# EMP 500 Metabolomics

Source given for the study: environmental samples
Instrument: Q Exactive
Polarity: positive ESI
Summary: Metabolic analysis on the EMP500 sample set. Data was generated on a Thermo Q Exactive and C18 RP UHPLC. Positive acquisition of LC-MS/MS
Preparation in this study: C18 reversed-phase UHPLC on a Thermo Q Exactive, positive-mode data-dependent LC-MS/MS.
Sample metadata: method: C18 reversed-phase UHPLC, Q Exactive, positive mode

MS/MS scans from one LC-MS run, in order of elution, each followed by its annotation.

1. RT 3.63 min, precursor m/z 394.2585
(67.055 43) <C5H7+> / (69.070 28) <C5H9+> / (71.049 42) <C4H7O+> / (79.054 46) <C6H7+> / (81.070 49) <C6H9+> / (85.028 31) <C4H5O2+> / (87.044 23) <C4H7O2+> / (91.054 55) <C7H7+> / (93.070 54) <C7H9+> / (95.049 24) <C6H7O+> / (95.085 37) <C7H11+> / (97.065 32) <C6H9O+> / (105.070 52) <C8H9+> / (107.049 26) <C7H7O+> / (107.085 32) <C8H11+> / (109.065 24) <C7H9O+> / (109.101 21) <C8H13+> / (111.044 32) <C6H7O2+> / (113.060 63) <C6H9O2+> / (117.070 58) <C9H9+> / (119.086 46) <C9H11+> / (121.101 21) <C9H13+> / (129.070 37) <C10H9+> / (131.085 66) <C10H11+> / (133.101 39) <C10H13+> / (143.086 40) <C11H11+> / (145.101 36) <C11H13+> / (147.117 25) <C11H15+> / (155.085 22) <C12H11+> / (157.101 22) <C12H13+> / (159.117 25) <C12H15+> / (169.101 31) <C13H13+> / (173.132 25) <C13H17+> / (175.148 21) <C13H19+> / (187.148 23) <C14H19+> / (320.222 100) <C19H30NO3+ (loss of C3H6O2)>
-> The ion is C22H36NO5+. Estimated probability 1.00.

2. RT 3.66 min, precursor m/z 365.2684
(57.070 94) <C4H9+> / (67.055 9) <C5H7+> / (69.070 20) <C5H9+> / (79.054 8) <C6H7+> / (81.070 19) <C6H9+> / (83.086 8) <C6H11+> / (85.065 100) <C5H9O+> / (93.070 16) <C7H9+> / (95.085 22) <C7H11+> / (105.070 9) <C8H9+> / (107.085 31) <C8H11+> / (109.101 16) <C8H13+> / (119.086 12) <C9H11+> / (121.101 16) <C9H13+> / (123.080 10) <C8H11O+> / (123.117 8) <C9H15+> / (133.101 15) <C10H13+> / (135.117 23) <C10H15+> / (145.101 11) <C11H13+> / (147.117 14) <C11H15+> / (149.096 7) <C10H13O+> / (149.132 13) <C11H17+> / (159.117 12) <C12H15+> / (161.132 8) <C12H17+> / (167.143 17) <C11H19O+> / (171.117 8) <C13H15+> / (217.195 8) <C16H25+> / (227.179 8) / (235.205 10) <C16H27O+> / (245.190 55) <C17H25O+> / (255.210 9) <C19H27+> / (263.200 69) <C17H27O2+> / (264.203 7) / (319.263 17) <C21H35O2+ (loss of CH2O2)> / (329.247 31) <C22H33O2+ (loss of 2 H2O)> / (347.257 47) <C22H35O3+ (loss of H2O)>
-> The ion is C22H37O4+. Estimated probability 0.92.

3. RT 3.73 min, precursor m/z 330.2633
(55.055 16) <C4H7+> / (57.034 8) <C3H5O+> / (67.055 23) <C5H7+> / (69.070 14) <C5H9+> / (71.086 9) <C5H11+> / (79.054 12) <C6H7+> / (81.070 26) <C6H9+> / (83.049 7) <C5H7O+> / (83.086 16) <C6H11+> / (91.054 10) <C7H7+> / (93.070 10) <C7H9+> / (95.086 16) <C7H11+> / (97.065 7) <C6H9O+> / (97.101 42) <C7H13+> / (98.984 9) / (99.080 10) <C6H11O+> / (105.070 12) <C8H9+> / (107.085 27) <C8H11+> / (109.101 11) <C8H13+> / (111.081 4) <C7H11O+> / (117.070 11) <C9H9+> / (119.086 12) <C9H11+> / (121.101 12) <C9H13+> / (125.096 61) <C8H13O+> / (131.086 13) <C10H11+> / (133.101 11) <C10H13+> / (135.081 12) <C9H11O+> / (135.117 7) <C10H15+> / (145.101 10) <C11H13+> / (147.117 8) <C11H15+> / (153.091 5) <C9H13O2+> / (171.102 17) <C9H15O3+> / (189.112 100) <C9H17O4+> / (277.216 52) <C18H29O2+ (loss of 2 H2O + NH3)> / (278.219 7) / (295.226 12) <C18H31O3+ (loss of H2O + NH3)>
-> The ion is C18H36NO4+. Likely class: Fatty Acyls. Estimated probability 1.00.

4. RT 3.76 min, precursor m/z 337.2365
(57.034 5) / (67.055 9) <C5H7+> / (69.070 9) <C5H9+> / (79.054 6) <C6H7+> / (81.070 11) <C6H9+> / (83.086 5) <C6H11+> / (91.054 5) <C7H7+> / (93.070 10) <C7H9+> / (95.085 10) <C7H11+> / (105.070 5) <C8H9+> / (107.085 13) <C8H11+> / (109.101 6) <C8H13+> / (119.085 6) <C9H11+> / (121.101 11) <C9H13+> / (123.081 7) <C8H11O+> / (125.096 5) <C8H13O+> / (131.086 5) <C10H11+> / (133.101 6) <C10H13+> / (135.080 6) <C9H11O+> / (135.117 11) <C10H15+> / (137.096 9) <C9H13O+> / (139.112 11) <C9H15O+> / (145.101 4) <C11H13+> / (147.117 4) <C11H15+> / (149.096 18) <C10H13O+> / (151.112 6) <C10H15O+> / (161.096 5) <C11H13O+> / (163.112 7) <C11H15O+> / (167.106 16) <C10H15O2+> / (263.200 5) / (273.222 6) <C19H29O+ (loss of CH2O2 + H2O)> / (301.215 46) <C20H29O2+ (loss of 2 H2O)> / (302.219 5) / (319.226 75) <C20H31O3+ (loss of H2O)> / (320.228 8) / (337.235 100) <precursor>
-> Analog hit: FA 18:2;O3 | [M+H-2H2O]+ | delta +44.0262 | +C2H4O. That gives C20H33O4+. Treat the relationship as a lead only.

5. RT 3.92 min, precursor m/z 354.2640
(55.055 27) <C4H7+> / (67.055 80) <C5H7+> / (69.070 32) <C5H9+> / (71.049 22) <C4H7O+> / (79.054 65) <C6H7+> / (81.070 75) <C6H9+> / (83.086 22) <C6H11+> / (91.054 85) <C7H7+> / (93.070 100) <C7H9+> / (95.085 70) <C7H11+> / (105.070 73) <C8H9+> / (107.085 51) <C8H11+> / (109.101 29) <C8H13+> / (117.070 83) <C9H9+> / (118.073 23) / (119.085 68) <C9H11+> / (120.089 21) / (121.101 37) <C9H13+> / (129.070 38) <C10H9+> / (131.085 73) <C10H11+> / (133.101 48) <C10H13+> / (135.117 22) <C10H15+> / (137.060 58) <C8H9O2+> / (143.085 38) <C11H11+> / (145.101 37) <C11H13+> / (147.117 27) <C11H15+> / (149.096 21) <C10H13O+> / (157.101 31) <C12H13+> / (159.117 20) <C12H15+> / (161.096 29) <C11H13O+> / (169.101 23) <C13H13+> / (171.117 39) <C13H15+> / (185.132 23) <C14H17+> / (189.164 33) <C14H21+> / (255.211 23) <C19H27+ (loss of CH9NO4)> / (301.215 41) <C20H29O2+ (loss of 2 H2O + NH3)>
-> Likely formula C20H32O4 ([M+NH4]+, ion C20H36NO4+). Estimated probability 0.92.

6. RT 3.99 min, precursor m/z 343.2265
(67.055 68) <C5H7+> / (79.054 64) <C6H7+> / (81.070 72) <C6H9+> / (91.054 79) <C7H7+> / (93.070 86) <C7H9+> / (95.085 62) <C7H11+> / (105.070 82) <C8H9+> / (107.086 54) <C8H11+> / (109.065 34) <C7H9O+> / (109.101 33) <C8H13+> / (117.070 85) <C9H9+> / (119.086 71) <C9H11+> / (121.101 33) <C9H13+> / (129.070 82) <C10H9+> / (131.086 100) <C10H11+> / (133.101 60) <C10H13+> / (141.070 41) <C11H9+> / (143.086 80) <C11H11+> / (145.101 72) <C11H13+> / (147.080 34) <C10H11O+> / (147.117 44) <C11H15+> / (155.085 45) <C12H11+> / (157.101 62) <C12H13+> / (159.117 53) <C12H15+> / (169.101 77) <C13H13+> / (171.117 69) <C13H15+> / (173.133 42) <C13H17+> / (183.117 47) <C14H15+> / (185.133 31) <C14H17+> / (189.127 51) <C13H17O+> / (197.132 39) <C15H17+> / (211.148 39) <C16H19+> / (271.169 32) <C18H23O2+ (loss of C4H8O)> / (307.204 40) <C22H27O+ (loss of 2 H2O)> / (325.216 99) <C22H29O2+ (loss of H2O)> / (343.226 93) <precursor>
-> The ion is C22H31O3+. Estimated probability 1.00.

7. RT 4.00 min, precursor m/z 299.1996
(67.054 11) <C5H7+> / (69.070 9) <C5H9+> / (79.054 10) <C6H7+> / (81.070 20) <C6H9+> / (87.044 19) <C4H7O2+> / (89.060 22) / (91.054 16) <C7H7+> / (93.070 21) <C7H9+> / (95.086 24) <C7H11+> / (105.070 19) <C8H9+> / (107.086 15) <C8H11+> / (109.101 11) <C8H13+> / (117.070 21) <C9H9+> / (119.086 14) <C9H11+> / (121.101 11) <C9H13+> / (129.070 21) <C10H9+> / (131.085 15) <C10H11+> / (133.086 16) / (133.101 16) <C10H13+> / (143.086 24) <C11H11+> / (145.101 17) <C11H13+> / (147.117 11) <C11H15+> / (155.085 13) <C12H11+> / (157.101 26) <C12H13+> / (159.117 12) <C12H15+> / (169.101 13) <C13H13+> / (171.117 28) <C13H15+> / (183.117 10) <C14H15+> / (185.132 18) <C14H17+> / (197.132 16) <C15H17+> / (215.143 9) <C15H19O+ (loss of C5H8O)> / (239.179 9) <C18H23+ (loss of C2H4O2)> / (263.178 17) <C20H23+ (loss of 2 H2O)> / (281.189 29) <C20H25O+ (loss of H2O)> / (282.278 16) / (299.200 100) <precursor>
-> The ion is C20H27O2+. Estimated probability 1.00.

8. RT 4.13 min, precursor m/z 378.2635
(55.055 16) <C4H7+> / (67.055 73) <C5H7+> / (69.070 41) <C5H9+> / (79.054 65) <C6H7+> / (81.070 64) <C6H9+> / (85.028 19) <C4H5O2+> / (91.054 100) <C7H7+> / (93.070 72) <C7H9+> / (95.085 43) <C7H11+> / (105.070 74) <C8H9+> / (107.085 40) <C8H11+> / (109.101 24) <C8H13+> / (117.070 78) <C9H9+> / (119.085 65) <C9H11+> / (121.065 16) <C8H9O+> / (121.101 19) <C9H13+> / (129.070 56) <C10H9+> / (131.085 72) <C10H11+> / (133.101 40) <C10H13+> / (135.080 16) <C9H11O+> / (141.070 38) <C11H9+> / (143.086 53) <C11H11+> / (145.101 51) <C11H13+> / (147.080 27) <C10H11O+> / (147.117 20) <C11H15+> / (155.085 26) <C12H11+> / (157.101 28) <C12H13+> / (159.117 27) <C12H15+> / (167.085 16) <C13H11+> / (169.101 45) <C13H13+> / (171.117 29) <C13H15+> / (173.132 15) <C13H17+> / (181.101 20) <C14H13+> / (183.117 21) <C14H15+> / (185.132 18) <C14H17+> / (195.117 18) <C15H15+>
-> Likely formula C22H32O4 ([M+NH4]+, ion C22H36NO4+). Estimated probability 0.96.
Structure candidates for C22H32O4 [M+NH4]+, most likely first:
Iloprost, CC#CCC(C)C(O)C=CC1C(O)CC2CC(=CCCCC(=O)O)CC21 (48%)
not listed (52%)

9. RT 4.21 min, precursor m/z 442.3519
(59.061 9) / (60.081 8) <C3H10N+> / (69.070 13) <C5H9+> / (70.065 23) <C4H8N+> / (73.029 24) <C3H5O2+> / (74.097 10) <C4H12N+> / (76.076 42) <C3H10NO+> / (81.070 13) <C6H9+> / (85.028 56) <C4H5O2+> / (89.060 20) / (93.070 10) <C7H9+> / (95.085 13) <C7H11+> / (107.086 15) <C8H11+> / (115.087 67) / (116.071 9) <C5H10NO2+> / (119.086 9) <C9H11+> / (121.101 9) <C9H13+> / (133.086 11) / (133.101 8) <C10H13+> / (135.117 11) <C10H15+> / (147.117 12) <C11H15+> / (149.133 13) <C11H17+> / (163.148 7) <C12H19+> / (180.087 9) <C6H14NO5+> / (301.252 13) / (319.263 100) / (320.266 14) / (329.248 21) <C22H33O2+> / (332.041 8) / (333.279 10) <C22H37O2+> / (347.258 34) <C22H35O3+ (loss of C3H13NO2)> / (361.274 40) <C23H37O3+ (loss of C2H11NO2)> / (379.284 23) <C23H39O4+ (loss of C2H9NO)> / (391.305 9) / (409.314 11) / (442.350 36) <precursor>
-> Lipid: CAR 18:1;O (C25H47NO5, [M+H]+). Only the carbons, unsaturation and extra oxygens of the chain are known.

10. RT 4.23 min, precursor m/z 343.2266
(67.055 36) <C5H7+> / (69.070 17) <C5H9+> / (79.054 65) <C6H7+> / (81.070 53) <C6H9+> / (91.054 100) <C7H7+> / (93.070 91) <C7H9+> / (95.086 34) <C7H11+> / (105.070 55) <C8H9+> / (107.049 22) <C7H7O+> / (107.085 44) <C8H11+> / (117.070 76) <C9H9+> / (119.086 58) <C9H11+> / (121.065 34) <C8H9O+> / (121.101 27) <C9H13+> / (129.070 34) <C10H9+> / (131.086 43) <C10H11+> / (133.101 37) <C10H13+> / (135.080 63) <C9H11O+> / (137.060 33) <C8H9O2+> / (138.063 22) / (141.070 19) <C11H9+> / (143.085 28) <C11H11+> / (145.101 31) <C11H13+> / (147.080 18) <C10H11O+> / (147.117 35) <C11H15+> / (157.101 25) <C12H13+> / (159.117 22) <C12H15+> / (161.133 45) <C12H17+> / (169.101 25) <C13H13+> / (171.117 20) <C13H15+> / (173.133 20) <C13H17+> / (183.117 19) <C14H15+> / (189.127 24) <C13H17O+> / (278.183 31) / (325.216 46) <C22H29O2+ (loss of H2O)> / (343.223 45) <precursor>
-> The ion is C22H31O3+. Estimated probability 1.00.

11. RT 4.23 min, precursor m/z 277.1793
(81.070 11) <C6H9+> / (95.085 4) / (109.065 6) <C7H9O+> / (111.044 13) <C6H7O2+> / (121.101 3) / (125.060 3) / (133.101 3) / (135.117 4) <C10H15+> / (137.060 100) <C8H9O2+> / (138.063 3) / (147.117 5) <C11H15+> / (149.096 3) / (161.096 5) <C11H13O+> / (175.112 4) <C12H15O+> / (203.179 6) <C15H23+ (loss of C2H2O3)> / (231.174 6) <C16H23O+ (loss of CH2O2)> / (249.185 3) / (277.180 6) <precursor>
-> The ion is C17H25O3+. Estimated probability 1.00.

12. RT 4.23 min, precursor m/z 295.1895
(81.070 8) <C6H9+> / (95.086 3) / (109.065 4) / (111.044 13) <C6H7O2+> / (125.060 4) / (135.117 4) <C10H15+> / (137.060 100) <C8H9O2+> / (138.063 3) / (147.117 5) <C11H15+> / (149.096 4) / (161.096 5) <C11H13O+> / (175.112 5) <C12H15O+> / (203.179 8) <C15H23+ (loss of C2H4O4)> / (213.164 3) / (231.174 11) <C16H23O+ (loss of CH2O2 + H2O)> / (249.185 10) <C16H25O2+ (loss of CH2O2)> / (277.179 33) <C17H25O3+ (loss of H2O)> / (295.190 9) <precursor>
-> The ion is C17H27O4+. Estimated probability 0.99.

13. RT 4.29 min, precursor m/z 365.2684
(57.070 25) <C4H9+> / (67.055 17) <C5H7+> / (69.070 25) <C5H9+> / (71.086 11) <C5H11+> / (81.070 28) <C6H9+> / (83.086 16) <C6H11+> / (85.065 23) <C5H9O+> / (91.054 11) <C7H7+> / (93.070 22) <C7H9+> / (95.085 29) <C7H11+> / (97.065 18) <C6H9O+> / (107.086 25) <C8H11+> / (109.065 14) <C7H9O+> / (109.101 14) <C8H13+> / (119.085 14) <C9H11+> / (121.101 19) <C9H13+> / (123.081 12) <C8H11O+> / (133.101 13) <C10H13+> / (135.080 16) <C9H11O+> / (135.117 28) <C10H15+> / (147.117 11) <C11H15+> / (149.096 14) <C10H13O+> / (149.133 11) <C11H17+> / (153.127 11) <C10H17O+> / (163.112 11) <C11H15O+> / (177.127 22) <C12H17O+> / (195.138 10) <C12H19O2+> / (263.200 27) <C17H27O2+> / (277.215 11) <C18H29O2+ (loss of C4H8O2)> / (319.227 29) <C20H31O3+ (loss of C2H6O)> / (319.263 14) <C21H35O2+ (loss of CH2O2)> / (329.247 37) <C22H33O2+ (loss of 2 H2O)> / (333.242 12) <C21H33O3+ (loss of CH4O)> / (347.258 100) <C22H35O3+ (loss of H2O)> / (348.259 14) / (365.269 56) <precursor>
-> Likely formula C22H36O4 ([M+H]+, ion C22H37O4+). Estimated probability 0.78.

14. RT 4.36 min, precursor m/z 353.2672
(67.055 7) <C5H7+> / (69.070 6) <C5H9+> / (71.086 9) <C5H11+> / (79.054 5) <C6H7+> / (81.070 12) <C6H9+> / (91.054 4) <C7H7+> / (93.070 8) <C7H9+> / (95.086 11) <C7H11+> / (97.065 4) <C6H9O+> / (99.080 8) <C6H11O+> / (105.070 4) <C8H9+> / (107.085 8) <C8H11+> / (109.101 7) <C8H13+> / (117.070 4) <C9H9+> / (119.086 8) <C9H11+> / (121.101 7) <C9H13+> / (123.081 5) <C8H11O+> / (131.086 6) <C10H11+> / (133.101 7) <C10H13+> / (135.081 4) <C9H11O+> / (135.117 4) <C10H15+> / (137.060 4) <C8H9O2+> / (141.070 4) <C11H9+> / (145.101 4) <C11H13+> / (147.117 6) <C11H15+> / (159.117 5) <C12H15+> / (165.127 21) <C11H17O+> / (275.237 5) <C19H31O+ (loss of C2H6O3)> / (289.217 4) <C19H29O2+ (loss of C2H8O2)> / (289.252 6) <C20H33O+ (loss of CH2O2 + H2O)> / (303.231 19) <C20H31O2+ (loss of CH6O2)> / (317.247 21) <C21H33O2+ (loss of 2 H2O)> / (335.257 47) <C21H35O3+ (loss of H2O)> / (336.262 5) / (336.327 4) / (353.267 100) <precursor>
-> Likely formula C21H36O4 ([M+H]+, ion C21H37O4+). Estimated probability 0.88.

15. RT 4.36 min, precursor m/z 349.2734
(55.055 4) <C4H7+> / (67.055 6) <C5H7+> / (69.070 11) <C5H9+> / (71.086 5) <C5H11+> / (79.054 4) <C6H7+> / (81.070 12) <C6H9+> / (83.086 6) <C6H11+> / (91.054 6) <C7H7+> / (93.070 7) <C7H9+> / (95.086 11) <C7H11+> / (99.081 5) <C6H11O+> / (105.070 6) <C8H9+> / (107.085 9) <C8H11+> / (109.065 6) <C7H9O+> / (109.101 5) <C8H13+> / (111.080 4) / (117.070 4) / (119.085 8) <C9H11+> / (121.101 9) <C9H13+> / (123.080 28) / (131.085 6) <C10H11+> / (133.102 6) <C10H13+> / (135.116 6) <C10H15+> / (137.096 4) <C9H13O+> / (145.101 5) <C11H13+> / (147.117 5) <C11H15+> / (149.132 4) <C11H17+> / (179.143 80) <C12H19O+> / (180.146 4) / (191.142 4) <C13H19O+> / (293.211 16) / (303.268 11) / (330.249 5) / (331.263 33) <C22H35O2+ (loss of H2O)> / (332.264 4) / (349.273 100) <precursor>
-> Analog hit: FA 18:3;O | [M+H]+ | delta +54.0470 | +C4H6. So [M+H]+ of C22H36O3. The formula is firmer than the structure.

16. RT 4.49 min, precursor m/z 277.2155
(55.055 21) <C4H7+> / (67.055 40) <C5H7+> / (69.070 25) <C5H9+> / (71.086 58) <C5H11+> / (79.054 51) <C6H7+> / (81.070 86) <C6H9+> / (83.049 9) <C5H7O+> / (83.086 15) <C6H11+> / (91.054 28) <C7H7+> / (93.070 100) <C7H9+> / (95.049 10) <C6H7O+> / (95.085 54) <C7H11+> / (99.080 36) <C6H11O+> / (105.070 27) <C8H9+> / (107.085 68) <C8H11+> / (109.065 10) <C7H9O+> / (109.101 20) <C8H13+> / (119.086 26) <C9H11+> / (121.101 80) <C9H13+> / (125.059 10) <C7H9O2+> / (131.085 10) <C10H11+> / (133.101 25) <C10H13+> / (135.117 83) <C10H15+> / (137.060 71) <C8H9O2+> / (145.101 13) <C11H13+> / (147.117 24) <C11H15+> / (149.133 32) <C11H17+> / (151.112 19) <C10H15O+> / (159.117 13) <C12H15+> / (161.132 25) <C12H17+> / (163.112 11) <C11H15O+> / (163.148 10) <C12H19+> / (179.143 82) <C12H19O+ (loss of C6H10O)> / (235.169 12) <C15H23O2+ (loss of C3H6)> / (259.205 11) <C18H27O+ (loss of H2O)> / (277.216 99) <precursor>
-> The ion is C18H29O2+. Estimated probability 1.00.

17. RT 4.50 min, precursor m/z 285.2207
(57.070 4) <C4H9+> / (69.070 4) <C5H9+> / (73.029 7) / (81.070 8) <C6H9+> / (89.060 9) / (95.086 5) <C7H11+> / (105.070 4) <C8H9+> / (117.070 9) <C9H9+> / (119.086 5) <C9H11+> / (129.070 36) <C10H9+> / (131.086 14) <C10H11+> / (133.086 5) / (141.070 11) <C11H9+> / (143.085 9) <C11H11+> / (145.101 19) <C11H13+> / (155.086 8) <C12H11+> / (157.101 13) <C12H13+> / (159.117 6) <C12H15+> / (169.101 14) <C13H13+> / (171.116 13) <C13H15+> / (173.096 9) <C12H13O+> / (183.117 18) <C14H15+> / (185.133 5) <C14H17+> / (187.149 4) <C14H19+ (loss of C6H10O)> / (197.132 8) <C15H17+ (loss of C5H12O)> / (201.127 12) <C14H17O+ (loss of C6H12)> / (201.164 5) <C15H21+ (loss of C5H8O)> / (211.149 6) <C16H19+ (loss of C4H10O)> / (215.144 4) <C15H19O+ (loss of C5H10)> / (225.163 10) <C17H21+ (loss of C3H8O)> / (239.149 5) / (241.195 10) <C18H25+ (loss of C2H4O)> / (243.287 17) / (267.176 5) / (267.211 27) <C20H27+ (loss of H2O)> / (285.222 100) <precursor>
-> The ion is C20H29O+. Estimated probability 1.00.

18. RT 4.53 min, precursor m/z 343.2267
(57.034 100) <C3H5O+> / (67.055 42) <C5H7+> / (79.054 52) <C6H7+> / (81.070 51) <C6H9+> / (85.065 53) <C5H9O+> / (91.054 86) <C7H7+> / (93.070 63) <C7H9+> / (95.086 32) <C7H11+> / (105.033 29) <C7H5O+> / (105.070 50) <C8H9+> / (107.086 34) <C8H11+> / (109.065 35) <C7H9O+> / (117.070 96) <C9H9+> / (119.086 57) <C9H11+> / (121.101 21) <C9H13+> / (129.070 65) <C10H9+> / (131.086 97) <C10H11+> / (133.101 28) <C10H13+> / (141.070 40) <C11H9+> / (143.086 71) <C11H11+> / (145.101 50) <C11H13+> / (155.086 34) <C12H11+> / (157.101 53) <C12H13+> / (159.117 28) <C12H15+> / (163.075 42) <C10H11O2+> / (167.086 24) <C13H11+> / (169.101 53) <C13H13+> / (171.117 40) <C13H15+> / (181.101 28) <C14H13+> / (183.117 24) <C14H15+> / (185.133 22) <C14H17+> / (197.133 20) <C15H17+> / (209.133 25) <C16H17+> / (211.148 22) <C16H19+> / (271.169 23) <C18H23O2+ (loss of C4H8O)> / (343.224 31) <precursor>
-> The ion is C22H31O3+. Estimated probability 1.00.
